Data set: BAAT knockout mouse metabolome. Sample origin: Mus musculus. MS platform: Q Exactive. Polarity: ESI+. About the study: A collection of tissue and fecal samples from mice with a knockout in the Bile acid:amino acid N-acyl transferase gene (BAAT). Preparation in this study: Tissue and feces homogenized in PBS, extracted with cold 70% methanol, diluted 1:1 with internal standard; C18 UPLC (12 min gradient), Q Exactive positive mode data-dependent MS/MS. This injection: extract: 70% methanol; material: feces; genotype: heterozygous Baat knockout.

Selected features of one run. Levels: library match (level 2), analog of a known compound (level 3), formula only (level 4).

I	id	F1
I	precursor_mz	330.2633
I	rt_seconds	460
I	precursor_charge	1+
55.0544 200 "C4H7+"
57.0699 123 "C4H9+"
67.0543 217 "C5H7+"
69.0699 206 "C5H9+"
71.0854 65 "C5H11+"
76.0392 1000 "C2H6NO2+"
79.0542 93 "C6H7+"
81.0697 167 "C6H9+"
83.0854 191 "C6H11+"
93.0695 72 "C7H9+"
95.0858 103 "C7H11+"
97.0644 73 "C6H9O+"
97.1011 115 "C7H13+"
107.0853 102 "C8H11+"
109.1008 67 "C8H13+"
121.1014 79 "C9H13+"
135.1162 75 "C10H15+"
136.0409 43
176.1197 44
205.0298 52
219.2092 97
237.2212 59 "C16H29O+ (loss of C2H7NO3)"
312.2539 292 "C18H34NO3+ (loss of H2O)"
330.2638 132 "C18H36NO4+ (precursor)"
//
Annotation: [M+H]+, C18H35NO4, CCCCCCCCCCCCCC(O)CC(=O)NCC(=O)O, 3-hydroxyhexadecanoyl glycine [level 2] Chain isomers are possible.

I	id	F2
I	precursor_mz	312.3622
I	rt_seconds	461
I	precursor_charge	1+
52.9939 53
57.0700 134 "C4H9+"
71.0854 112 "C5H11+"
73.0913 51
209.8728 59
312.3622 1000 "C21H46N+ (precursor)"
//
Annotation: Composition C21H46N+; not identified further. Likely class: Organonitrogen compounds.

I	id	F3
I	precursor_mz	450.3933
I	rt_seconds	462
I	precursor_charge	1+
55.0545 20
62.0602 117 "C2H8NO+"
70.0851 25
109.0649 25
137.0597 1000 "C8H9O2+"
389.3415 332 "C26H45O2+ (loss of C2H7NO)"
//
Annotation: Composition C28H52NO3+; not identified further.

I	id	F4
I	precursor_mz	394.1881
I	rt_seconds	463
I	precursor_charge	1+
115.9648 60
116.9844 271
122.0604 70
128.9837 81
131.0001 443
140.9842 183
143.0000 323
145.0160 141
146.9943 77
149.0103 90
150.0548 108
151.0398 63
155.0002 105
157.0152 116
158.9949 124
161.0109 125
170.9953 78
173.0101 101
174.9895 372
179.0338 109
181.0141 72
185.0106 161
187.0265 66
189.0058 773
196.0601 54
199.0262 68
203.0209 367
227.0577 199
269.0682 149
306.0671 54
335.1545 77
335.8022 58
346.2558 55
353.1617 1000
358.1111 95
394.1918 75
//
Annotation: Not annotated.

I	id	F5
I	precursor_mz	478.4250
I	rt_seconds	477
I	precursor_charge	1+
55.0544 20
57.0700 28
62.0602 101 "C2H8NO+"
69.0697 25
81.0699 40
109.0646 26
137.0596 1000 "C8H9O2+"
417.3725 358 "C28H49O2+ (loss of C2H7NO)"
417.4252 32
//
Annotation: Best ion formula, uncertain: C30H56NO3+.

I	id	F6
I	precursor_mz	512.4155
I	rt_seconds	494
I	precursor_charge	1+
57.0700 266 "C4H9+"
71.0855 198 "C5H11+"
73.0648 63 "C4H9O+"
85.1010 125 "C6H13+"
89.0596 1000 "C4H9O2+"
109.9804 55
117.0906 50 "C6H13O2+"
133.0858 406 "C6H13O3+"
169.1943 71 "C12H25+"
177.1120 158 "C8H17O4+"
239.1487 55 "C10H23O6+"
306.7150 63
327.2007 211 "C14H31O8+"
345.1922 62
495.3919 160
//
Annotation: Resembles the [M+NH4]+ spectrum of Polidocanol (CCCCCCCCCCCCOCCOCCOCCOCCOCCOCCOCCOCCOCCO, m/z 600.4681); the precursor differs by -C4H8O2. Ion C26H58NO8+, neutral C26H54O8. The scaffold is a hypothesis.

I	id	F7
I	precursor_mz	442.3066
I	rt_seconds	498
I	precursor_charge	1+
67.0544 86 "C5H7+"
81.0699 221 "C6H9+"
93.0697 137 "C7H9+"
95.0854 251 "C7H11+"
97.1006 54 "C7H13+"
105.0702 86 "C8H9+"
107.0855 129 "C8H11+"
109.1010 192 "C8H13+"
119.0853 122 "C9H11+"
121.1011 124 "C9H13+"
123.0803 144 "C8H11O+"
123.1168 135 "C9H15+"
135.0801 114 "C9H11O+"
135.1164 76 "C10H15+"
150.0673 239 "C9H10O2+•"
151.0754 1000 "C9H11O2+"
177.0906 74 "C11H13O2+"
189.0905 305 "C12H13O2+"
191.1067 278 "C12H15O2+"
206.1305 65
291.8457 64
349.3517 57
424.2951 124 "C26H38N3O2+ (loss of H2O)"
442.3064 710 "C26H40N3O3+ (precursor)"
//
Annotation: C26H40N3O3+ fits the precursor and fragments; [M+H]+ of C26H39N3O3. Structure not assigned.

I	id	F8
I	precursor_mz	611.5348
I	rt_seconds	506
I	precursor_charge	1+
67.0545 42
69.0700 36
70.0651 1000 "C4H8N+"
71.0493 42
81.0697 62
91.0610 50
95.0856 50
115.0865 858 "C5H11N2O+"
116.0706 168 "C5H10NO2+"
119.9431 44
135.1171 48
237.2188 69
351.2995 227 "C21H39N2O2+"
352.2771 52
369.3116 112 "C21H41N2O3+"
401.8678 44
470.4405 44
611.5347 325 "C36H71N2O5+ (precursor)"
//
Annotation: Level 3: related to the [M+H]+ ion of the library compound, CCCCCCCCCCCCCCC(=O)OC(CCCCCCC)CCCCCCC(=O)NC(CCCN)C(=O)O, with +CH2 (+14.0157 Da). That gives C36H70N2O5 ([M+H]+). The formula is firmer than the structure.

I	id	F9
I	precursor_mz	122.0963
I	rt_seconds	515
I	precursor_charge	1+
56.0497 88 "C3H6N+ (loss of C5H6)"
57.0336 31
61.9147 14
104.0706 128
105.0698 275 "C8H9+ (loss of NH3)"
107.0730 17
122.0964 1000 "C8H12N+ (precursor)"
//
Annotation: Composition C8H12N+; not identified further.
Ranked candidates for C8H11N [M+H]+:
Phenethylamine, NCCc1ccccc1, p=50%
other, p=50%

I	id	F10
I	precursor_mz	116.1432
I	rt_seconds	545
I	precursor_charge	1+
55.0702 21
56.0496 24
58.0653 36 "C3H8N+ (loss of C4H10)"
70.0652 94
71.0853 36 "C5H11+ (loss of C2H7N)"
72.0807 34 "C4H10N+ (loss of C3H8)"
74.0963 537 "C4H12N+ (loss of C3H6)"
75.0999 36
81.0697 37
88.0212 27
98.0715 43
98.0964 317
116.1433 1000 "C7H18N+ (precursor)"
//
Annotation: Likely formula C7H17N ([M+H]+, ion C7H18N+).
Ranked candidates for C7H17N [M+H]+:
N,N-diethylpropan-2-amine, CCN(CC)C(C)C, p=10%
CCCN(CC)CC, p=6%
other, p=84%
